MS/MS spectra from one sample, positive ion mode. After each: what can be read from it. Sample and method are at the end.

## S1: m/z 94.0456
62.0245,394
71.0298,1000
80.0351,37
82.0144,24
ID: Unassigned. tR 0.1 min.

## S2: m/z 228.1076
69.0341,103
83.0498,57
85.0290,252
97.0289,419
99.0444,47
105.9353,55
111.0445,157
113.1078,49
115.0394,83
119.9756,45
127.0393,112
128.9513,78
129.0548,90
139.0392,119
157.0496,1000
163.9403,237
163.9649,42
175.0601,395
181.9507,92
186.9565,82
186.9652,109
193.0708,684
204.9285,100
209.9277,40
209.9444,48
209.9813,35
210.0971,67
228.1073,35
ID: Ion C7H18NO7+, likely [M+NH4]+ of C7H14O7; structure open. tR 3.2 min.
Fragment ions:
- 228.1073 C7H18NO7+ precursor
- 210.0971 C7H16NO6+ (H2O lost)
- 193.0708 C7H13O6+ (H2O + NH3 lost)
- 175.0601 C7H11O5+ (2 H2O + NH3 lost)
- 157.0496 C7H9O4+ (H9NO3 lost)
- 139.0392 C7H7O3+ (H11NO4 lost)
- 129.0548 C6H9O3+ (CH9NO4 lost)
- 127.0393 C6H7O3+ (CH11NO4 lost)
- 115.0394 C5H7O3+ (C2H11NO4 lost)
- 111.0445 C6H7O2+ (CH11NO5 lost)
- 99.0444 C5H7O2+ (C2H11NO5 lost)
- 97.0289 C5H5O2+ (C2H13NO5 lost)
- 85.0290 C4H5O2+ (C3H13NO5 lost)
- 83.0498 C5H7O+ (C2H11NO6 lost)
- 69.0341 C4H5O+ (C3H13NO6 lost)

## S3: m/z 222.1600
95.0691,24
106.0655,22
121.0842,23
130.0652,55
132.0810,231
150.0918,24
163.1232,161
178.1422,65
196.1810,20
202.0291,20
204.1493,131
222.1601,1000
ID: Ion C12H20N3O+, likely [M+H]+ of C12H19N3O; structure open. tR 3.0 min.
Fragment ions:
- 222.1601 C12H20N3O+ precursor
- 204.1493 C12H18N3+ (H2O lost)
- 163.1232 C10H15N2+ (C2H5NO lost)
- 150.0918 C9H12NO+ (C3H8N2 lost)
- 132.0810 C9H10N+ (C3H10N2O lost)
- 130.0652 C9H8N+ (C3H12N2O lost)
- 106.0655 C7H8N+ (C5H12N2O lost)

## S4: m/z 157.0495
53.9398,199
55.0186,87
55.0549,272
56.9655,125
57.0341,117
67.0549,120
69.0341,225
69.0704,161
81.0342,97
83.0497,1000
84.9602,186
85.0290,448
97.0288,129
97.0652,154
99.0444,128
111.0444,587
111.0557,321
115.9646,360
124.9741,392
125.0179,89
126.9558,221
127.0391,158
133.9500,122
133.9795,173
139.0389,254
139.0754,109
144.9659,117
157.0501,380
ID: Ion formula C7H9O4+; adduct and structure open. tR 3.2 min.
Fragment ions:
- 157.0501 C7H9O4+ precursor
- 139.0389 C7H7O3+ (H2O lost)
- 127.0391 C6H7O3+ (CH2O lost)
- 111.0444 C6H7O2+ (CH2O2 lost)
- 99.0444 C5H7O2+ (C2H2O2 lost)
- 97.0288 C5H5O2+ (C2H4O2 lost)
- 85.0290 C4H5O2+ (C3H4O2 lost)
- 83.0497 C5H7O+ (C2H2O3 lost)
- 81.0342 C5H5O+ (C2H4O3 lost)
- 69.0704 C5H9+ (C2O4 lost)
- 69.0341 C4H5O+ (C3H4O3 lost)
- 67.0549 C5H7+ (C2H2O4 lost)
- 57.0341 C3H5O+ (C4H4O3 lost)
- 55.0549 C4H7+ (C3H2O4 lost)
- 55.0186 C3H3O+ (C4H6O3 lost)

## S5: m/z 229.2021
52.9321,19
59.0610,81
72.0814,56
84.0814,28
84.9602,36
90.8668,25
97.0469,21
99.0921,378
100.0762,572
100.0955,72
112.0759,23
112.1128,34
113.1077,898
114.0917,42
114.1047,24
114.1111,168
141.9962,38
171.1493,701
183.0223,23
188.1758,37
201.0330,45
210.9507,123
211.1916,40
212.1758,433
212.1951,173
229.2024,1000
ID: Ion C11H25N4O+, likely [M+H]+ of C11H24N4O; structure open. tR 2.8 min.
Fragment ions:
- 229.2024 C11H25N4O+ precursor
- 212.1758 C11H22N3O+ (NH3 lost)
- 211.1916 C11H23N4+ (H2O lost)
- 188.1758 C9H22N3O+ (C2H3N lost)
- 171.1493 C9H19N2O+ (C2H6N2 lost)
- 114.0917 C6H12NO+ (C5H13N3 lost)
- 113.1077 C6H13N2+ (C5H12N2O lost)
- 100.0762 C5H10NO+ (C6H15N3 lost)
- 99.0921 C5H11N2+ (C6H14N2O lost)
- 72.0814 C4H10N+ (C7H15N3O lost)
- 59.0610 C2H7N2+ (C9H18N2O lost)
Structure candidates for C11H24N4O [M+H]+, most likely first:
- CC(=N)NCCCCNCCCNC(C)=O (in silico): 13%
- not listed: 87%

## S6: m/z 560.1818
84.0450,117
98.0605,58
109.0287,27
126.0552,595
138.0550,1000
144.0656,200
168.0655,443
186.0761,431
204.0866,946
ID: Ion formula C20H34NO17+; adduct and structure open. Likely class: Organooxygen compounds. tR 3.5 min.
Fragment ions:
- 204.0866 C8H14NO5+
- 186.0761 C8H12NO4+
- 168.0655 C8H10NO3+
- 144.0656 C6H10NO3+
- 138.0550 C7H8NO2+
- 126.0552 C6H8NO2+
- 98.0605 C5H8NO+
- 84.0450 C4H6NO+

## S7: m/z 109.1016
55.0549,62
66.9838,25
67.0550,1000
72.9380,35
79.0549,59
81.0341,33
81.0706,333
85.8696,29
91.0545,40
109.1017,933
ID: Ion formula C8H13+; adduct and structure open. tR 0.1 min.
Fragment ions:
- 109.1017 C8H13+ precursor
- 81.0706 C6H9+ (C2H4 lost)
- 79.0549 C6H7+ (C2H6 lost)
- 67.0550 C5H7+ (C3H6 lost)
- 55.0549 C4H7+ (C4H6 lost)

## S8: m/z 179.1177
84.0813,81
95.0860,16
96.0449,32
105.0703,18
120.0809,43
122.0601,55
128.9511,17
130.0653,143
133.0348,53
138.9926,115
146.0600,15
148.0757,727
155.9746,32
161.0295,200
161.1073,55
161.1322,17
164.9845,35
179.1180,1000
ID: Ion formula C10H15N2O+; adduct and structure open. Likely class: Pyridines and derivatives. tR 3.3 min.
Fragment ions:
- 179.1180 C10H15N2O+ precursor
- 161.1073 C10H13N2+ (H2O lost)
- 148.0757 C9H10NO+ (CH5N lost)
- 130.0653 C9H8N+ (CH7NO lost)
- 122.0601 C7H8NO+ (C3H7N lost)
- 120.0809 C8H10N+ (C2H5NO lost)
- 96.0449 C5H6NO+ (C5H9N lost)
- 84.0813 C5H10N+ (C5H5NO lost)

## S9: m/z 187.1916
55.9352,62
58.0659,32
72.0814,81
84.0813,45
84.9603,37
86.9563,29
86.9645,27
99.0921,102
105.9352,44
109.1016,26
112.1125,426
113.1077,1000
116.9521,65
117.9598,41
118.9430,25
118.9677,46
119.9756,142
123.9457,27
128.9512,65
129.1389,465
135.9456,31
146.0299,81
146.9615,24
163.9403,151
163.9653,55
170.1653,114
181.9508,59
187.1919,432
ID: Ion C9H23N4+, likely [M+H]+ of C9H22N4; structure open. tR 2.8 min.
Fragment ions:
- 187.1919 C9H23N4+ precursor
- 170.1653 C9H20N3+ (NH3 lost)
- 129.1389 C7H17N2+ (C2H6N2 lost)
- 113.1077 C6H13N2+ (C3H10N2 lost)
- 112.1125 C7H14N+ (C2H9N3 lost)
- 99.0921 C5H11N2+ (C4H12N2 lost)
- 84.0813 C5H10N+ (C4H13N3 lost)
- 72.0814 C4H10N+ (C5H13N3 lost)

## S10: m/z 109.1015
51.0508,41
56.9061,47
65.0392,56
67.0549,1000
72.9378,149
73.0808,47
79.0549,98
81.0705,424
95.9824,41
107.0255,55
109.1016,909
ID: Ion formula C8H13+; adduct and structure open. Possibly formed in the source. tR 1.2 min.
Fragment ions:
- 109.1016 C8H13+ precursor
- 81.0705 C6H9+ (C2H4 lost)
- 79.0549 C6H7+ (C2H6 lost)
- 67.0549 C5H7+ (C3H6 lost)
- 65.0392 C5H5+ (C3H8 lost)

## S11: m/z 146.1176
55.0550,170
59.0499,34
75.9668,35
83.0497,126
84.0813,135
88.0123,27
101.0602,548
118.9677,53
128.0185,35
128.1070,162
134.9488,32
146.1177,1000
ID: Ion formula C7H16NO2+; adduct and structure open. tR 3.2 min.
Fragment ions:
- 146.1177 C7H16NO2+ precursor
- 128.1070 C7H14NO+ (H2O lost)
- 101.0602 C5H9O2+ (C2H7N lost)
- 84.0813 C5H10N+ (C2H6O2 lost)
- 83.0497 C5H7O+ (C2H9NO lost)
- 59.0499 C3H7O+ (C4H9NO lost)
- 55.0550 C4H7+ (C3H9NO2 lost)

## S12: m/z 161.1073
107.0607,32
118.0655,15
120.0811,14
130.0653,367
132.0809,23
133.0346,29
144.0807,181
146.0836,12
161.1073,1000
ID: Ion formula C10H13N2+; adduct and structure open. Possibly formed in the source. tR 3.4 min.
Fragment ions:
- 161.1073 C10H13N2+ precursor
- 144.0807 C10H10N+ (NH3 lost)
- 132.0809 C9H10N+ (CH3N lost)
- 130.0653 C9H8N+ (CH5N lost)
- 118.0655 C8H8N+ (C2H5N lost)
- 107.0607 C6H7N2+ (C4H6 lost)

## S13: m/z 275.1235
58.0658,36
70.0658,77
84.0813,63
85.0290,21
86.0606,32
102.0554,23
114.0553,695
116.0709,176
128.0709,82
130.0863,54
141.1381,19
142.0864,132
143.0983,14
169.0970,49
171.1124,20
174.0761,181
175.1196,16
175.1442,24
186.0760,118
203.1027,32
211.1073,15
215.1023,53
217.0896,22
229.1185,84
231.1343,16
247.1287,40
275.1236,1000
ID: Ion C11H19N2O6+, likely [M+H]+ of C11H18N2O6; structure open. Likely class: Carboxylic acids and derivatives. tR 3.5 min.
Fragment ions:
- 275.1236 C11H19N2O6+ precursor
- 247.1287 C10H19N2O5+ (CO lost)
- 229.1185 C10H17N2O4+ (CH2O2 lost)
- 215.1023 C9H15N2O4+ (C2H4O2 lost)
- 203.1027 C8H15N2O4+ (C3H4O2 lost)
- 186.0760 C8H12NO4+ (C3H7NO2 lost)
- 174.0761 C7H12NO4+ (C4H7NO2 lost)
- 169.0970 C8H13N2O2+ (C3H6O4 lost)
- 142.0864 C7H12NO2+ (C4H7NO4 lost)
- 130.0863 C6H12NO2+ (C5H7NO4 lost)
- 128.0709 C6H10NO2+ (C5H9NO4 lost)
- 116.0709 C5H10NO2+ (C6H9NO4 lost)
- 114.0553 C5H8NO2+ (C6H11NO4 lost)
- 86.0606 C4H8NO+ (C7H11NO5 lost)
- 84.0813 C5H10N+ (C6H9NO6 lost)
- 70.0658 C4H8N+
- 58.0658 C3H8N+

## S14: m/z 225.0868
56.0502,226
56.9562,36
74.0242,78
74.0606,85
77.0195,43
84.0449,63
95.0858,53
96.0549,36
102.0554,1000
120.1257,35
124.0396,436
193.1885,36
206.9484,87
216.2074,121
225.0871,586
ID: Ion formula C10H13N2O4+; adduct and structure open. Likely class: Carboxylic acids and derivatives. tR 3.1 min.
Fragment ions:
- 225.0871 C10H13N2O4+ precursor
- 124.0396 C6H6NO2+ (C4H7NO2 lost)
- 102.0554 C4H8NO2+ (C6H5NO2 lost)
- 95.0858 C7H11+ (C3H2N2O4 lost)
- 84.0449 C4H6NO+ (C6H7NO3 lost)
- 74.0606 C3H8NO+ (C7H5NO3 lost)
- 74.0242 C2H4NO2+ (C8H9NO2 lost)
- 56.0502 C3H6N+ (C7H7NO4 lost)

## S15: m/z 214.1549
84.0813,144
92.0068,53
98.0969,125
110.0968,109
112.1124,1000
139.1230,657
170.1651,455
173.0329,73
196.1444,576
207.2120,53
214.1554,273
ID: Ion C10H20N3O2+, likely [M+H]+ of C10H19N3O2; structure open. tR 3.0 min.
Fragment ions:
- 214.1554 C10H20N3O2+ precursor
- 196.1444 C10H18N3O+ (H2O lost)
- 170.1651 C9H20N3+ (CO2 lost)
- 139.1230 C8H15N2+ (C2H5NO2 lost)
- 112.1124 C7H14N+ (C3H6N2O2 lost)
- 110.0968 C7H12N+ (C3H8N2O2 lost)
- 98.0969 C6H12N+ (C4H8N2O2 lost)
- 84.0813 C5H10N+ (C5H10N2O2 lost)

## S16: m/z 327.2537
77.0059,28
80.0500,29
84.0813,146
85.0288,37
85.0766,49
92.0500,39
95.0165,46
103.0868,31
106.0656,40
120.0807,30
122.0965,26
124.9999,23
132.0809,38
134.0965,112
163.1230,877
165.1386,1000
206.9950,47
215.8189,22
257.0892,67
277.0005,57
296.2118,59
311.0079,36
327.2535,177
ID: Best ion formula, uncertain: C20H31N4+. tR 3.4 min.
Fragment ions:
- 327.2535 C20H31N4+ precursor
- 296.2118 C19H26N3+ (CH5N lost)
- 165.1386 C10H17N2+ (C10H14N2 lost)
- 163.1230 C10H15N2+ (C10H16N2 lost)
- 134.0965 C9H12N+ (C11H19N3 lost)
- 85.0766 C4H9N2+
- 84.0813 C5H10N+

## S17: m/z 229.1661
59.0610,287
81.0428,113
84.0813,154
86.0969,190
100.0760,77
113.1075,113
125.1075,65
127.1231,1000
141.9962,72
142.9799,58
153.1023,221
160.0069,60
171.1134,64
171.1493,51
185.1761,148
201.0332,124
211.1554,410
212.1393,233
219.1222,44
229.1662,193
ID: Ion C10H21N4O2+, likely [M+H]+ of C10H20N4O2; structure open. tR 3.0 min.
Fragment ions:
- 229.1662 C10H21N4O2+ precursor
- 212.1393 C10H18N3O2+ (NH3 lost)
- 211.1554 C10H19N4O+ (H2O lost)
- 185.1761 C9H21N4+ (CO2 lost)
- 171.1493 C9H19N2O+ (CH2N2O lost)
- 171.1134 C8H15N2O2+ (C2H6N2 lost)
- 153.1023 C8H13N2O+ (C2H8N2O lost)
- 127.1231 C7H15N2+ (C3H6N2O2 lost)
- 125.1075 C7H13N2+ (C3H8N2O2 lost)
- 113.1075 C6H13N2+ (C4H8N2O2 lost)
- 100.0760 C5H10NO+ (C5H11N3O lost)
- 86.0969 C5H12N+ (C5H9N3O2 lost)
- 84.0813 C5H10N+ (C5H11N3O2 lost)
- 59.0610 C2H7N2+ (C8H14N2O2 lost)
Structure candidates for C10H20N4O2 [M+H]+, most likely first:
- CC(N)=NCCCCC(N=C(C)N)C(=O)O (in silico): 15%
- not listed: 85%

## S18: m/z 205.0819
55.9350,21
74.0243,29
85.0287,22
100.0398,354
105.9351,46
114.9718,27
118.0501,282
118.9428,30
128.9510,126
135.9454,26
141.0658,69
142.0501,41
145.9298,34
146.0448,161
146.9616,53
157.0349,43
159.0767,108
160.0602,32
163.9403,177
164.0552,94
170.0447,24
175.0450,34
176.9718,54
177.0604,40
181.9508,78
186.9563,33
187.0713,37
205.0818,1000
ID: Ion formula C7H13N2O5+; adduct and structure open. Likely class: Carboxylic acids and derivatives. tR 3.5 min.
Fragment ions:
- 205.0818 C7H13N2O5+ precursor
- 187.0713 C7H11N2O4+ (H2O lost)
- 170.0447 C7H8NO4+ (H2O + NH3 lost)
- 164.0552 C5H10NO5+ (C2H3N lost)
- 160.0602 C6H10NO4+ (CH3NO lost)
- 159.0767 C6H11N2O3+ (CH2O2 lost)
- 146.0448 C5H8NO4+ (C2H5NO lost)
- 142.0501 C6H8NO3+ (CH5NO2 lost)
- 141.0658 C6H9N2O2+ (CH2O2 + H2O lost)
- 118.0501 C4H8NO3+ (C3H5NO2 lost)
- 100.0398 C4H6NO2+ (C3H7NO3 lost)
- 85.0287 C4H5O2+ (C3H8N2O3 lost)
- 74.0243 C2H4NO2+ (C5H9NO3 lost)

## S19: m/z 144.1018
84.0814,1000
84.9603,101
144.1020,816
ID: Ion formula C7H14NO2+; adduct and structure open. tR 3.4 min.
Fragment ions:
- 144.1020 C7H14NO2+ precursor
- 84.0814 C5H10N+ (C2H4O2 lost)

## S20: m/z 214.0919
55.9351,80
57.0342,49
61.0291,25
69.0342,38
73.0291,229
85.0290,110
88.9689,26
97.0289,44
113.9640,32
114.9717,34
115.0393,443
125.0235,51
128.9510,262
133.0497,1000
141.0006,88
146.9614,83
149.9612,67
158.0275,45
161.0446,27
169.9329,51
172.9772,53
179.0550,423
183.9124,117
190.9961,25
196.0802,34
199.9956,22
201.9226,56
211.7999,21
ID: Ion C6H16NO7+, likely [M+NH4]+ of C6H12O7; structure open. Likely class: Organooxygen compounds. tR 3.5 min.
Fragment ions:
- 179.0550 C6H11O6+ (H2O + NH3 lost)
- 133.0497 C5H9O4+ (CH7NO3 lost)
- 125.0235 C6H5O3+ (H11NO4 lost)
- 115.0393 C5H7O3+ (CH9NO4 lost)
- 97.0289 C5H5O2+ (CH11NO5 lost)
- 85.0290 C4H5O2+ (C2H11NO5 lost)
- 73.0291 C3H5O2+ (C3H11NO5 lost)
- 57.0342 C3H5O+ (C3H11NO6 lost)
Structure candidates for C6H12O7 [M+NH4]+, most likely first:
- Gluconic acid, O=C(O)C(O)C(O)C(O)C(O)CO: 22%
- not listed: 78%

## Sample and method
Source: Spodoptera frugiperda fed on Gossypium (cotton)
Instrument: Q Exactive
Preparation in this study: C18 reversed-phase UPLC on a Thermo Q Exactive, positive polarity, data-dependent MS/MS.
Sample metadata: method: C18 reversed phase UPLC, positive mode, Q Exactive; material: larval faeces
Project: Massive Cotton pos gutcontent faeces
MassIVE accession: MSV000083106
